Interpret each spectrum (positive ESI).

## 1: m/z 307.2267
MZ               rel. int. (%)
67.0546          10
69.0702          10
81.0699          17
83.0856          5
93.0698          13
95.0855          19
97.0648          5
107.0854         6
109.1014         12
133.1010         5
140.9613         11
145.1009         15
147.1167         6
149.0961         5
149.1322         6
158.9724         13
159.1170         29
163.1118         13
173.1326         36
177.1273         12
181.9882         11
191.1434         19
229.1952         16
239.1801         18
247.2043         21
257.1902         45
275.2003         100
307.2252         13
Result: Fragments: 275.2003 C18H27O2+, 257.1902 C18H25O+, 173.1326 C13H17+. Ion formula C19H31O3+; adduct and structure open. Retention time: 7.3 min.
Possible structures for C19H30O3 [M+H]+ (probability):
  CCC=CCC1=C(CCCCCCCC(=O)OC)CCC1=O (in silico) 0.08
  CCCCC=CC1=C(CCCCCCC(=O)OC)C(=O)CC1 0.05
  CCCC=CC1=C(CCCCCCCC(=O)OC)C(=O)CC1 0.05
  none of these 0.82

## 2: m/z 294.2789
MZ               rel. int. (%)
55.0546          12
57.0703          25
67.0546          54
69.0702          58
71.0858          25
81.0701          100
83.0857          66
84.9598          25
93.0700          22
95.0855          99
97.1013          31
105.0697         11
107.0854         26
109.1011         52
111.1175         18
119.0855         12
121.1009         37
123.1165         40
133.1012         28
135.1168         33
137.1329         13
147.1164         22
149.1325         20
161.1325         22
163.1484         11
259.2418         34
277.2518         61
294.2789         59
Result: Tentative composition C19H36NO+. This ion alone may not settle the call. Retention time: 7.7 min.

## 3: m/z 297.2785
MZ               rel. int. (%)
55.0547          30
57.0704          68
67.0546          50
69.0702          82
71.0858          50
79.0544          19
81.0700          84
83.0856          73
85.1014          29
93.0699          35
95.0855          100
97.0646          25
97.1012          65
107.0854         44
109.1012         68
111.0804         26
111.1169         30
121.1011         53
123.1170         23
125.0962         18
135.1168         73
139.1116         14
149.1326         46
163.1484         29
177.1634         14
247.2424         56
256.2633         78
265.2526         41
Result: Ion formula C19H37O2+; adduct and structure open. Class: Fatty Acyls. Retention time: 8.0 min.

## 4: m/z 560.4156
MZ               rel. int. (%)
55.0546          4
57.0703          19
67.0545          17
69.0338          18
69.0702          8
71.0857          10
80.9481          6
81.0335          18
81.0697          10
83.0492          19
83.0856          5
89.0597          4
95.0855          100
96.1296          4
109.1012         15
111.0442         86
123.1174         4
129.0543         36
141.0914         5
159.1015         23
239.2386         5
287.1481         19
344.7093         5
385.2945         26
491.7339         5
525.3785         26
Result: C30H58NO8+; most likely C30H54O8 as [M+NH4]+. No structure assigned. Retention time: 8.4 min.

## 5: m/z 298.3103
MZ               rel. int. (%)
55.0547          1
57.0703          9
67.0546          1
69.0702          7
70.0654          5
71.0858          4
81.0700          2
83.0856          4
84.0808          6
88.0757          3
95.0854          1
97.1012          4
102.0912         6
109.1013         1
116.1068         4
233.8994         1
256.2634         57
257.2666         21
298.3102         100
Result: Fragments: 256.2634 C16H34NO+, 84.0808 C5H10N+, 69.0702 C5H9+, 57.0703 C4H9+. C19H40NO+; most likely C19H39NO as [M+H]+. No structure assigned. Class: Fatty Acyls. Retention time: 8.6 min.

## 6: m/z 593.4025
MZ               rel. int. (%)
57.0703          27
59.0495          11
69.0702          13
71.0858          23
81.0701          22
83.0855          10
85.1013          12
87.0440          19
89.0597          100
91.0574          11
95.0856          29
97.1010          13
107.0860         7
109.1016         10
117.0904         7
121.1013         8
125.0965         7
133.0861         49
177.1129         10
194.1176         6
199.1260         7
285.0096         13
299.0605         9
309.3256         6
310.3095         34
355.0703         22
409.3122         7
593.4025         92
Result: C32H58NaO8+; most likely C32H58O8 as [M+Na]+. No structure assigned. This ion alone may not settle the call. Retention time: 8.9 min.

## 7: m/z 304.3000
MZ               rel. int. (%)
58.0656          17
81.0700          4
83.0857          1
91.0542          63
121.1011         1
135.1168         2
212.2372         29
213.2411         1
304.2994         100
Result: Ion formula C21H38N+; adduct and structure open. Class: Benzene and substituted derivatives. Retention time: 9.0 min.

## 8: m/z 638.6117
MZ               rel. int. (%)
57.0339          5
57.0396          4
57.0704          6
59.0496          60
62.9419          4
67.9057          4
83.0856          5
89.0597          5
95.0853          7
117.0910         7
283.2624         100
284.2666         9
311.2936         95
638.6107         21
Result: Main product ions: 311.2936 C20H39O2+, 283.2624 C18H35O2+, 117.0910 C6H13O2+, 95.0853 C7H11+, 59.0496 C3H7O+, 57.0704 C4H9+. Ion formula C40H80NO4+; adduct and structure open. Retention time: 9.5 min.

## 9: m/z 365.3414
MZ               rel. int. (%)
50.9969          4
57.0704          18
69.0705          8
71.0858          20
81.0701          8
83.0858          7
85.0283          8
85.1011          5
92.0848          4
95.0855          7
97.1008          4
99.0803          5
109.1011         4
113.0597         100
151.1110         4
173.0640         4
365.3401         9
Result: Ion formula C24H45O2+; adduct and structure open. Retention time: 9.6 min.

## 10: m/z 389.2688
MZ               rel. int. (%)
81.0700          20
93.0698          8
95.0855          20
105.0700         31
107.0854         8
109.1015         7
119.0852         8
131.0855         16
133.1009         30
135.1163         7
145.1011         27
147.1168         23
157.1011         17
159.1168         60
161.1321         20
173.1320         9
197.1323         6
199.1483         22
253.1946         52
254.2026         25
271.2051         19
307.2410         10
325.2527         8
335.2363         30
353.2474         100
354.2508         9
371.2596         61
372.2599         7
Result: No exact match. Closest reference: cholic acid, CC(CCC(=O)O)C1CCC2C3C(O)CC4CC(O)CCC4(C)C3CC(O)C12C ([M+H-H2O]+ 391.2843), shifted by -2.0157 (-H2). That gives C24H37O4+. The link is tentative. Retention time: 10.1 min.

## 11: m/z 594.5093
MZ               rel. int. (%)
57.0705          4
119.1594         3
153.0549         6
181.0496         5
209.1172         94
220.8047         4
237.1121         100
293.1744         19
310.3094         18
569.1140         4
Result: The ion is best explained as C36H68NO5+. Retention time: 10.4 min.

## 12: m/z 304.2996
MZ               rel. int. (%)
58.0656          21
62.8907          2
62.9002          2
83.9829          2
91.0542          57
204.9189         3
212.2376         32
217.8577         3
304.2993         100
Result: Ion formula C21H38N+; adduct and structure open. Class: Benzene and substituted derivatives. Retention time: 11.0 min.

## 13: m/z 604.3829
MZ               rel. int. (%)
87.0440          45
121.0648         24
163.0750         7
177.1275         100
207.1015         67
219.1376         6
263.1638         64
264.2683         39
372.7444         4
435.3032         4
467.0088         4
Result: Ion formula C34H54NO8+; adduct and structure open. Class: Benzene and substituted derivatives. Retention time: 11.3 min.

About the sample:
Organism or sample type: Mus musculus
Instrument: Q Exactive
Material: serum
Extract: methanol-water (4:1)
Strain: C57BL/6N
Treatment: control (no sleep deprivation)
Health: healthy
Method: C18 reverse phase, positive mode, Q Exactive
Project: ONR Primary - plasma
Accession: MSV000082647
